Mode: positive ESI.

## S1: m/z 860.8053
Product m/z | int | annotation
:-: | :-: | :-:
83.0851 | 16 | C6H11+
97.1009 | 30 | C7H13+
111.1168 | 32 | C8H15+
159.9231 | 17 | 
289.2879 | 17 | C21H37+
332.8706 | 16 | 
561.5210 | 63 | C37H69O3+
575.5002 | 46 | C37H67O4+
589.5522 | 100 | C39H73O3+
618.4454 | 17 | 
Result: Tentative composition C55H106NO5+.

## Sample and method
Sample origin: Homo sapiens
Instrument: Thermo Q Exactive Orbitrap
Extract: butanol-methanol 1:1
Strain: CWR22res
Genotype: THEM6 overexpression
Material: prostate cancer cells
This injection: condition: CWR22res_T6_OE; chromatography: Reversed phase; Acquity CSH C18 (100 x 2.1mm, 1.7um)
Project: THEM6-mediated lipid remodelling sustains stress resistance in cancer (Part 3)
